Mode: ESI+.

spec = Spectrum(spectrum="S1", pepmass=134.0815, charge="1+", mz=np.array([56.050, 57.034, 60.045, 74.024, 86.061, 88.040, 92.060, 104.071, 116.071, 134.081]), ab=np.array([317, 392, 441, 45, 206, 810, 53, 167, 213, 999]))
Likely formula C5H11NO3 ([M+H]+, ion C5H12NO3+). RT = 1.1 min.
Annotated peaks: 56.050 = C3H6N+ (C2H6O3 lost) | 57.034 = C3H5O+ (C2H7NO2 lost) | 60.045 = C2H6NO+ (C3H6O2 lost) | 74.024 = C2H4NO2+ (C3H8O lost) | 86.061 = C4H8NO+ (CH4O2 lost) | 88.040 = C3H6NO2+ (C2H6O lost) | 104.071 = C4H10NO2+ (CH2O lost) | 116.071 = C5H10NO2+ (H2O lost) | 134.081 = C5H12NO3+ (precursor)

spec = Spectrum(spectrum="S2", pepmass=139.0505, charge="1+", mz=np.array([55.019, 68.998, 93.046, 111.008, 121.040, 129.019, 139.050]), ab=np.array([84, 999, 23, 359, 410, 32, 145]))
Likely formula C6H6N2O2 ([M+H]+, ion C6H7N2O2+). RT = 1.3 min.
Annotated peaks: 55.019 = C3H3O+ (C3H4N2O lost) | 68.998 = C3HO2+ (C3H6N2 lost) | 121.040 = C6H5N2O+ (H2O lost) | 139.050 = C6H7N2O2+ (precursor)
Chance of each structure for C6H6N2O2 [M+H]+: 2-aminonicotinic acid, Nc1ncccc1C(=O)O (17%) | Urocanic acid, O=C(O)C=Cc1cnc[nH]1 (11%) | 2-methanimidoyl-1H-pyrrole-3-carboxylic acid, N=Cc1[nH]ccc1C(=O)O (4%) | 1H-diazepine-4-carboxylic acid, O=C(O)C1=CC=CNN=C1 (4%) | 1H-1,4-diazepine-6-carboxylic acid, O=C(O)C1=CNC=CN=C1 (4%) | not listed (60%)

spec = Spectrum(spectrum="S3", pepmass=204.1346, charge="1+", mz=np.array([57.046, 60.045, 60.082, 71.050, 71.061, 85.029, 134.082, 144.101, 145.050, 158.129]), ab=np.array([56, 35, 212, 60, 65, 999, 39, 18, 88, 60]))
Ion formula probably C8H18N3O3+. RT = 1.4 min.
Annotated peaks: 57.046 = C2H5N2+ | 60.082 = C3H10N+ | 71.050 = C4H7O+ | 71.061 = C3H7N2+ | 85.029 = C4H5O2+ | 158.129 = C7H16N3O+ (CH2O2 lost)

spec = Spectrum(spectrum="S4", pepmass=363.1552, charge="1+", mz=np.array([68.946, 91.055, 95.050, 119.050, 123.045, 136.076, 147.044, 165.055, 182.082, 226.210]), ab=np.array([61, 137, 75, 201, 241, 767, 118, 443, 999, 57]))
The ion is C18H23N2O6+. RT = 1.4 min.
Annotated peaks: 91.055 = C7H7+ | 95.050 = C6H7O+ | 119.050 = C8H7O+ | 123.045 = C7H7O2+ | 136.076 = C8H10NO+ | 147.044 = C9H7O2+ | 165.055 = C9H9O3+ | 182.082 = C9H12NO3+

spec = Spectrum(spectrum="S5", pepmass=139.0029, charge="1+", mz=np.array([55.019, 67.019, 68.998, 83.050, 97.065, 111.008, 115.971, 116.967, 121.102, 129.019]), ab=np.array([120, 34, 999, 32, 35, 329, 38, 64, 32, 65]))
The ion is C6H3O4+. RT = 1.5 min.
Annotated peaks: 55.019 = C3H3O+ (C3O3 lost) | 68.998 = C3HO2+ (C3H2O2 lost) | 111.008 = C5H3O3+ (CO lost)
Chance of each structure for C6H4O5 [M+H-H2O]+: 2-hydroxy-6-oxopyran-4-carboxylic acid, O=C(O)c1cc(O)oc(=O)c1 (5%) | 4-hydroxy-6-oxopyran-3-carboxylic acid, O=C(O)c1coc(=O)cc1O (5%) | 4-hydroxy-6-oxopyran-2-carboxylic acid, O=C(O)c1cc(O)cc(=O)o1 (4%) | not listed (86%)

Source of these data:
Species: Mus musculus
Acquired on: Q Exactive
Preparation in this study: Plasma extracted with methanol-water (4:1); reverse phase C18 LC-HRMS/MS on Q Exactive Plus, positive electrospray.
Sample metadata: method: C18 positive, Q Exactive Plus; treatment: antibiotics; material: blood plasma; extract: methanol-water (4:1); health: healthy; strain: C57Bl/6j
Title: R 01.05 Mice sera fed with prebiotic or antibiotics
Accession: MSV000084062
